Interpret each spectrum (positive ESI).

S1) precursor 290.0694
DOMINANT (>50%): 196.0605 [C9H10NO4+]
INTERMEDIATE (10-50%): 244.0640 [C10H14NO4S+] / 216.0505 [C8H10NO6+] / 169.0860 [C9H13O3+] / 150.0588 [C5H12NO2S+] / 142.0500 [C6H8NO3+] / 133.0319 [C5H9O2S+] / 131.0162 [C5H7O2S+] / 114.0551 [C5H8NO2+] / 104.0529 [C4H10NS+]
-> Ion C11H16NO6S+, likely [M+H]+ of C11H15NO6S; structure open. Estimated probability 0.88. RT = 3.3 min

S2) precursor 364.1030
DOMINANT (>50%): 318.0974 [C16H16NO6+] / 300.0868 [C16H14NO5+] / 272.0919 [C15H14NO4+] / 256.0969 [C15H14NO3+] / 166.0864 [C9H12NO2+] / 120.0809 [C8H10N+]
INTERMEDIATE (10-50%): 284.0919 [C16H14NO4+] / 254.0812 [C15H12NO3+] / 238.0864 [C15H12NO2+] / 196.0757 [C13H10NO+]
-> The ion is C17H18NO8+. Class: Carboxylic acids and derivatives. Estimated probability 1.00. RT = 3.4 min

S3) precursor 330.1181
DOMINANT (>50%): 266.1024 [C13H16NO5+] / 148.0605 [C5H10NO4+] / 130.0500 [C5H8NO3+]
INTERMEDIATE (10-50%): 284.1130 [C13H18NO6+] / 222.1126 [C12H16NO3+] / 220.0970 [C12H14NO3+] / 156.0656 [C7H10NO3+] / 155.0703 [C8H11O3+] / 141.0182 [C6H5O4+] / 102.0550 [C4H8NO2+]
-> Ion C14H20NO8+, likely [M+H]+ of C14H19NO8; structure open. Estimated probability 0.95. RT = 3.4 min

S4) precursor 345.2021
DOMINANT (>50%): 228.1233 [C11H18NO4+] / 214.1075 [C10H16NO4+] / 182.1177 [C10H16NO2+] / 168.1021 [C9H14NO2+] / 158.0966 [C11H12N+]
INTERMEDIATE (10-50%): 200.1282 [C10H18NO3+] / 186.1124 [C9H16NO3+] / 185.1074 [C12H13N2+] / 159.0999 / 114.0551 [C5H8NO2+]
-> Ion C16H29N2O6+, likely [M+H]+ of C16H28N2O6; structure open. Estimated probability 0.99. RT = 3.4 min

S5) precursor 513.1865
DOMINANT (>50%): 467.1816 [C25H27N2O7+] / 349.1397 [C17H21N2O6+] / 331.1291 [C17H19N2O5+]
INTERMEDIATE (10-50%): 449.1712 [C25H25N2O6+] / 421.1760 [C24H25N2O5+] / 395.1451 [C18H23N2O8+] / 332.1133 [C17H18NO6+] / 303.1341 [C16H19N2O4+] / 286.1077 [C16H16NO4+] / 245.1133 [C10H17N2O5+]
-> Ion C26H29N2O9+, likely [M+H]+ of C26H28N2O9; structure open. Class: Carboxylic acids and derivatives. Estimated probability 0.90. RT = 3.5 min

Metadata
Organism: Flavobacterium sp. GV030
Mass spectrometer: Q Exactive
This injection: strain: Flavobacterium sp. GV030; method: C18 reverse phase, positive mode, Q Exactive; medium: R2A; extract: methanol-water (1:1); material: culture supernatant
Title: Populus trees 153 microbial isolates
Tags: Populus tree, Plant-microbiome
Accession: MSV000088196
